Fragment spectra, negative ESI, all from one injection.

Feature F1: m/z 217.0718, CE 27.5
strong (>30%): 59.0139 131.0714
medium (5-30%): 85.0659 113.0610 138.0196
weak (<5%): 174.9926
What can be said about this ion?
Ion C9H13O6-, likely [M-H]- of C9H14O6; structure open.
Fragment ions: 59.0139 = C2H3O2- (C7H10O4 lost) | 85.0659 = C5H9O- (C4H4O5 lost) | 113.0610 = C6H9O2- (C3H4O4 lost) | 131.0714 = C6H11O3- (C3H2O3 lost)
Candidates for C9H14O6 [M-H]-, with the chance of each: O=C(O)CCCCCOC(=O)CC(=O)O (in silico) (0.11) | 2-(4-acetyloxybutyl)propanedioic acid, CC(=O)OCCCCC(C(=O)O)C(=O)O (0.05) | something else (0.84)

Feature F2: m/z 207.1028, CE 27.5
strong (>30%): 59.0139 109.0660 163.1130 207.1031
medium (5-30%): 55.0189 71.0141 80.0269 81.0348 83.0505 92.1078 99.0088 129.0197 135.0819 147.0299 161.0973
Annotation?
Ion formula C12H15O3-; adduct and structure open.
Fragment ions: 55.0189 = C3H3O- (C9H12O2 lost) | 59.0139 = C2H3O2- (C10H12O lost) | 71.0141 = C3H3O2- (C9H12O lost) | 81.0348 = C5H5O- (C7H10O2 lost) | 83.0505 = C5H7O- (C7H8O2 lost) | 99.0088 = C4H3O3- (C8H12 lost) | 109.0660 = C7H9O- (C5H6O2 lost) | 135.0819 = C9H11O- (C3H4O2 lost) | 161.0973 = C11H13O- (CH2O2 lost) | 163.1130 = C11H15O- (CO2 lost) | 207.1031 = C12H15O3- precursor

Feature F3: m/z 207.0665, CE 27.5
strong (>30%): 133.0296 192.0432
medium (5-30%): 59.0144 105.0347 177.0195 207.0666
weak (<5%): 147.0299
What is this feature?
[M-H]- of Methyl ferulate (C11H12O4); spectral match. c1(O)ccc(C=CC(=O)OC)cc1OC.
Fragment ions: 105.0347 = C7H5O- (C4H6O3 lost) | 133.0296 = C8H5O2- (C3H6O2 lost) | 177.0195 = C9H5O4- (C2H6 lost) | 192.0432 = C10H8O4-• | 207.0666 = C11H11O4- precursor

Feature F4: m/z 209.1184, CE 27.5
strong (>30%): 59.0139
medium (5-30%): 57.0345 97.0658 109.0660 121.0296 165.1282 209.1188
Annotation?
[M-H]- of Jasmonic acid (C12H18O3); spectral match. CCC=CCC1C(=O)CCC1CC(=O)O.
Fragment ions: 57.0345 = C3H5O- (C9H12O2 lost) | 59.0139 = C2H3O2- acetate or sugar cross-ring ion | 97.0658 = C6H9O- (C6H8O2 lost) | 109.0660 = C7H9O- (C5H8O2 lost) | 165.1282 = C11H17O- (CO2 lost) | 209.1188 = C12H17O3- precursor

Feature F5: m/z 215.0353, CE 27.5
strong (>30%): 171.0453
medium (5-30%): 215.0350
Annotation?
Ion C12H7O4-, likely [M-H]- of C12H8O4; structure open.
Fragment ions: 171.0453 = C11H7O2- (CO2 lost) | 215.0350 = C12H7O4- precursor
Candidates for C12H8O4 [M-H]-, with the chance of each: 2,6-Naphthalenedicarboxylic acid, O=C(O)c1ccc2cc(C(=O)O)ccc2c1 (0.36) | 7H-furo[3,2-g]chromene-6-carboxylic acid, O=C(O)C1=Cc2cc3ccoc3cc2OC1 (0.04) | naphthalene-1,6-dicarboxylic acid, O=C(O)c1ccc2c(C(=O)O)cccc2c1 (0.03) | something else (0.57)

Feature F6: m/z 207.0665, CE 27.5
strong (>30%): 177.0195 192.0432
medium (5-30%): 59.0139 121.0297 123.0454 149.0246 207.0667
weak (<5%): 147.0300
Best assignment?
[M-H]- of Sinapaldehyde (C11H12O4); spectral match. COc1cc(C=CC=O)cc(OC)c1O. Belongs to Phenols.
Fragment ions: 121.0297 = C7H5O2- (C4H6O2 lost) | 123.0454 = C7H7O2- (C4H4O2 lost) | 149.0246 = C8H5O3- (C3H6O lost) | 177.0195 = C9H5O4- (C2H6 lost) | 192.0432 = C10H8O4-• | 207.0667 = C11H11O4- precursor

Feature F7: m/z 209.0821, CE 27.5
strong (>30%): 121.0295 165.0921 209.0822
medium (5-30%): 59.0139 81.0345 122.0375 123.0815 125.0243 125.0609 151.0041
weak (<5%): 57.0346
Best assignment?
Ion C11H13O4-, likely [M-H]- of C11H14O4; structure open.
Fragment ions: 57.0346 = C3H5O- (C8H8O3 lost) | 59.0139 = C2H3O2- (C9H10O2 lost) | 81.0345 = C5H5O- (C6H8O3 lost) | 121.0295 = C7H5O2- (C4H8O2 lost) | 123.0815 = C8H11O- (C3H2O3 lost) | 125.0243 = C6H5O3- (C5H8O lost) | 125.0609 = C7H9O2- (C4H4O2 lost) | 165.0921 = C10H13O2- (CO2 lost) | 209.0822 = C11H13O4- precursor
Candidates for C11H14O4 [M-H]-, with the chance of each: 1-(2,4,6-trihydroxyphenyl)pentan-1-one, CCCCC(=O)c1c(O)cc(O)cc1O (0.38) | 2-methylbutanoyl phloroglucinol, CCC(C)C(=O)c1c(O)cc(O)cc1O (0.16) | phlorisovalerophenone, CC(C)CC(=O)c1c(O)cc(O)cc1O (0.11) | something else (0.35)

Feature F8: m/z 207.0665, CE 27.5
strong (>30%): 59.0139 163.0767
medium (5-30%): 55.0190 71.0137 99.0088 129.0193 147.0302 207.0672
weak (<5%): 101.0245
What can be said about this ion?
Ion C11H11O4-, likely [M-H]- of C11H12O4; structure open.
Fragment ions: 55.0190 = C3H3O- (C8H8O3 lost) | 59.0139 = C2H3O2- (C9H8O2 lost) | 71.0137 = C3H3O2- (C8H8O2 lost) | 99.0088 = C4H3O3- (C7H8O lost) | 101.0245 = C4H5O3- (C7H6O lost) | 129.0193 = C5H5O4- (C6H6 lost) | 163.0767 = C10H11O2- (CO2 lost) | 207.0672 = C11H11O4- precursor
Candidates for C11H12O4 [M-H]-, with the chance of each: Benzylsuccinic acid, O=C(O)CC(Cc1ccccc1)C(=O)O (0.15) | something else (0.85)

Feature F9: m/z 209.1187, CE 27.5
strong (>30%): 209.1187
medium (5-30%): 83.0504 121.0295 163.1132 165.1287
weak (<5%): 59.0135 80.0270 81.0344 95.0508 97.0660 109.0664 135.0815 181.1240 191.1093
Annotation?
Ion formula C12H17O3-; adduct and structure open.
Fragment ions: 59.0135 = C2H3O2- (C10H14O lost) | 80.0270 = C5H4O-• | 81.0344 = C5H5O- (C7H12O2 lost) | 83.0504 = C5H7O- (C7H10O2 lost) | 95.0508 = C6H7O- (C6H10O2 lost) | 97.0660 = C6H9O- (C6H8O2 lost) | 109.0664 = C7H9O- (C5H8O2 lost) | 121.0295 = C7H5O2- (C5H12O lost) | 135.0815 = C9H11O- (C3H6O2 lost) | 163.1132 = C11H15O- (CH2O2 lost) | 165.1287 = C11H17O- (CO2 lost) | 181.1240 = C11H17O2- (CO lost) | 209.1187 = C12H17O3- precursor

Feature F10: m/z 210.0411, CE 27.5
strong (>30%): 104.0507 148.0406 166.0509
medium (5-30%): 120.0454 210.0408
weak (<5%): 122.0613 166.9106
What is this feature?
Ion C9H8NO5-, likely [M-H]- of C9H9NO5; structure open.
Fragment ions: 104.0507 = C7H6N- (C2H2O5 lost) | 120.0454 = C7H6NO- (C2H2O4 lost) | 122.0613 = C7H8NO- (C2O4 lost) | 148.0406 = C8H6NO2- (CH2O3 lost) | 166.0509 = C8H8NO3- (CO2 lost) | 210.0408 = C9H8NO5- precursor
Candidates for C9H9NO5 [M-H]-, with the chance of each: Betalamic acid, O=CC=C1C=C(C(=O)O)NC(C(=O)O)C1 (0.07) | O=C(O)C(=O)C=CC1=CNC(C(=O)O)C1 (0.06) | O=CC(C(=O)O)=C1C=CNC(C(=O)O)C1 (0.05) | something else (0.82)

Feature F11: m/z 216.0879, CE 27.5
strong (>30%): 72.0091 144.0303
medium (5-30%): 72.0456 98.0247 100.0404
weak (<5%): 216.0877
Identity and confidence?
Ion C9H14NO5-, likely [M-H]- of C9H15NO5; structure open.
Fragment ions: 72.0091 = C2H2NO2- (C7H12O3 lost) | 72.0456 = C3H6NO- (C6H8O4 lost) | 98.0247 = C4H4NO2- (C5H10O3 lost) | 100.0404 = C4H6NO2- (C5H8O3 lost) | 144.0303 = C5H6NO4- (C4H8O lost) | 216.0877 = C9H14NO5- precursor

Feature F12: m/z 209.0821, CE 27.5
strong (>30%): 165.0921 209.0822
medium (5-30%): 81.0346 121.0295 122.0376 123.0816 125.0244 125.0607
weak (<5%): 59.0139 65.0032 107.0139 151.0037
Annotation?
Ion C11H13O4-, likely [M-H]- of C11H14O4; structure open.
Fragment ions: 59.0139 = C2H3O2- (C9H10O2 lost) | 65.0032 = C4HO- (C7H12O3 lost) | 81.0346 = C5H5O- (C6H8O3 lost) | 121.0295 = C7H5O2- (C4H8O2 lost) | 123.0816 = C8H11O- (C3H2O3 lost) | 125.0244 = C6H5O3- (C5H8O lost) | 125.0607 = C7H9O2- (C4H4O2 lost) | 165.0921 = C10H13O2- (CO2 lost) | 209.0822 = C11H13O4- precursor
Candidates for C11H14O4 [M-H]-, with the chance of each: 1-(2,4,6-trihydroxyphenyl)pentan-1-one, CCCCC(=O)c1c(O)cc(O)cc1O (0.38) | 2-methylbutanoyl phloroglucinol, CCC(C)C(=O)c1c(O)cc(O)cc1O (0.16) | phlorisovalerophenone, CC(C)CC(=O)c1c(O)cc(O)cc1O (0.11) | something else (0.35)

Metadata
Source given for the study: Cercis glabra
Instrument: Q Exactive
Dataset: Reference metabolome of Cercis glabra, several tissues, redundant spectra removed
